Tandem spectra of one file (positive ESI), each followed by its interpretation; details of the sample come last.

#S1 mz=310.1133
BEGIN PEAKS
94.0671  14
138.0543  18 "C7H8NO2+"
154.0505  19 "C7H8NO3+"
239.0741  17 "C8H15O8+"
256.0799  20 "C11H14NO6+"
274.0946  100 "C11H16NO7+"
275.0989  42
292.1029  42 "C11H18NO8+"
293.1079  18
310.1141  32 "C11H20NO9+ precursor"
END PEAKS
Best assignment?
Likely formula C11H19NO9 ([M+H]+, ion C11H20NO9+). Retention time: 8.7 min.
Ranked candidates for C11H19NO9 [M+H]+: Aceneuramic acid, CC(=O)NC(C(O)CC(=O)C(=O)O)C(O)C(O)C(O)CO, p=32%; N-acetylneuraminate, CC(=O)NC1C(O)CC(O)(C(=O)O)OC1C(O)C(O)CO, p=16%; CC(=O)NC(C(O)C(O)CO)C1OC(O)(C(=O)O)CC1O, p=6%; not listed, p=46%

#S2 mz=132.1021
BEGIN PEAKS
86.0520  4
86.0967  72 "C5H12N+"
87.0945  4
113.9647  12
132.1022  100 "C6H14NO2+ precursor"
END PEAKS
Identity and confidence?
Likely formula C6H13NO2 ([M+H]+, ion C6H14NO2+). Class: Carboxylic acids and derivatives. Retention time: 8.7 min.
Ranked candidates for C6H13NO2 [M+H]+: Isoleucine, CCC(C)C(N)C(=O)O, p=26%; Leucine, CC(C)CC(N)C(=O)O, p=5%; not listed, p=69%

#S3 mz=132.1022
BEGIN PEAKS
86.0972  66 "C5H12N+"
87.1009  11
120.0194  2
132.1012  100 "C6H14NO2+ precursor"
END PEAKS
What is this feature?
Likely formula C6H13NO2 ([M+H]+, ion C6H14NO2+). Retention time: 8.5 min.
Ranked candidates for C6H13NO2 [M+H]+: Isoleucine, CCC(C)C(N)C(=O)O, p=26%; Leucine, CC(C)CC(N)C(=O)O, p=5%; not listed, p=69%

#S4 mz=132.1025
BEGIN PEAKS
74.9384  3
78.0128  3
86.0962  86 "C5H12N+"
90.0540  4 "C3H8NO2+"
107.0126  5
116.9749  4
132.1030  100 "C6H14NO2+ precursor"
END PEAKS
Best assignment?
Likely formula C6H13NO2 ([M+H]+, ion C6H14NO2+). Class: Carboxylic acids and derivatives. Retention time: 8.2 min.
Ranked candidates for C6H13NO2 [M+H]+: Isoleucine, CCC(C)C(N)C(=O)O, p=15%; Leucine, CC(C)CC(N)C(=O)O, p=5%; 2-(propylamino)propanoic acid, CCCNC(C)C(=O)O, p=3%; not listed, p=77%

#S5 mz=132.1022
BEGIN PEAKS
86.0965  100 "C5H12N+"
96.9297  3
120.0517  6
121.9671  5
128.9471  6
132.1024  87 "C6H14NO2+ precursor"
END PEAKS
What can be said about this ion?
Likely formula C6H13NO2 ([M+H]+, ion C6H14NO2+). Retention time: 9.1 min.
Ranked candidates for C6H13NO2 [M+H]+: Isoleucine, CCC(C)C(N)C(=O)O, p=26%; Leucine, CC(C)CC(N)C(=O)O, p=5%; not listed, p=69%

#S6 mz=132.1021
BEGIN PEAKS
74.9386  2
86.0962  62 "C5H12N+"
87.0987  3
113.9697  8
126.9260  4
132.1027  100 "C6H14NO2+ precursor"
END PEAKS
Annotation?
Likely formula C6H13NO2 ([M+H]+, ion C6H14NO2+). Retention time: 8.3 min.
Ranked candidates for C6H13NO2 [M+H]+: Leucine, CC(C)CC(N)C(=O)O, p=26%; not listed, p=74%

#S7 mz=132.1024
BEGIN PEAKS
86.0973  81 "C5H12N+"
113.9609  5
121.9673  3
123.9973  6
127.9715  4
132.1027  100 "C6H14NO2+ precursor"
END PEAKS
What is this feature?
Likely formula C6H13NO2 ([M+H]+, ion C6H14NO2+). Retention time: 8.7 min.
Ranked candidates for C6H13NO2 [M+H]+: Isoleucine, CCC(C)C(N)C(=O)O, p=26%; Leucine, CC(C)CC(N)C(=O)O, p=5%; not listed, p=69%

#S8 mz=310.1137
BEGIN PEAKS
168.0656  11 "C8H10NO3+"
196.0438  11 "C5H10NO7+"
197.0427  13 "C9H9O5+"
232.0909  23
256.0800  17 "C11H14NO6+"
274.0917  100 "C11H16NO7+"
275.0992  35
292.1054  13 "C11H18NO8+"
293.2167  12
310.1145  22 "C11H20NO9+ precursor"
END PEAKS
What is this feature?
The ion is C11H20NO9+. Retention time: 8.7 min.
Ranked candidates for C11H19NO9 [M+H]+: Aceneuramic acid, CC(=O)NC(C(O)CC(=O)C(=O)O)C(O)C(O)C(O)CO, p=24%; N-acetylneuraminate, CC(=O)NC1C(O)CC(O)(C(=O)O)OC1C(O)C(O)CO, p=19%; CC(=O)NC(C(O)C(O)CO)C1OC(O)(C(=O)O)CC1O, p=8%; not listed, p=49%

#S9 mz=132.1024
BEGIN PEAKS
86.0638  4
86.0963  79 "C5H12N+"
113.9666  9
129.0338  4
132.1024  100 "C6H14NO2+ precursor"
END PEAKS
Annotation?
Likely formula C6H13NO2 ([M+H]+, ion C6H14NO2+). Retention time: 8.2 min.
Ranked candidates for C6H13NO2 [M+H]+: Leucine, CC(C)CC(N)C(=O)O, p=9%; Isoleucine, CCC(C)C(N)C(=O)O, p=4%; not listed, p=87%

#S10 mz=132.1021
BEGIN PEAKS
86.0562  7
86.0953  79 "C5H12N+"
90.9462  9
115.0292  6
115.9662  14
132.1025  100 "C6H14NO2+ precursor"
END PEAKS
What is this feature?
Likely formula C6H13NO2 ([M+H]+, ion C6H14NO2+). Retention time: 8.2 min.
Ranked candidates for C6H13NO2 [M+H]+: Leucine, CC(C)CC(N)C(=O)O, p=9%; Isoleucine, CCC(C)C(N)C(=O)O, p=4%; not listed, p=87%

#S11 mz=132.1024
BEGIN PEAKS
86.0961  100 "C5H12N+"
87.1000  3
90.0567  4
113.9634  5
132.1026  81 "C6H14NO2+ precursor"
END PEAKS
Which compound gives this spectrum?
Likely formula C6H13NO2 ([M+H]+, ion C6H14NO2+). Class: Carboxylic acids and derivatives. Retention time: 8.6 min.
Ranked candidates for C6H13NO2 [M+H]+: Leucine, CC(C)CC(N)C(=O)O, p=50%; 2-(propylamino)propanoic acid, CCCNC(C)C(=O)O, p=4%; 2-(propan-2-ylamino)propanoic acid, CC(C)NC(C)C(=O)O, p=4%; not listed, p=42%

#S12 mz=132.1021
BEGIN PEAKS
86.0958  100 "C5H12N+"
100.9919  5
105.0531  5
113.9623  3
116.0007  4
118.9688  5
121.0226  5
132.1033  72 "C6H14NO2+ precursor"
END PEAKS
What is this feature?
Likely formula C6H13NO2 ([M+H]+, ion C6H14NO2+). Retention time: 8.4 min.
Ranked candidates for C6H13NO2 [M+H]+: Isoleucine, CCC(C)C(N)C(=O)O, p=14%; Leucine, CC(C)CC(N)C(=O)O, p=5%; not listed, p=81%

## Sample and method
Instrument: maXis
Study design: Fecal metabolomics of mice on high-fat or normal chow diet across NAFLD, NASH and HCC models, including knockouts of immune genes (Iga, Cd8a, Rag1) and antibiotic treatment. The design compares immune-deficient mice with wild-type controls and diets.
Run type: blank
Method: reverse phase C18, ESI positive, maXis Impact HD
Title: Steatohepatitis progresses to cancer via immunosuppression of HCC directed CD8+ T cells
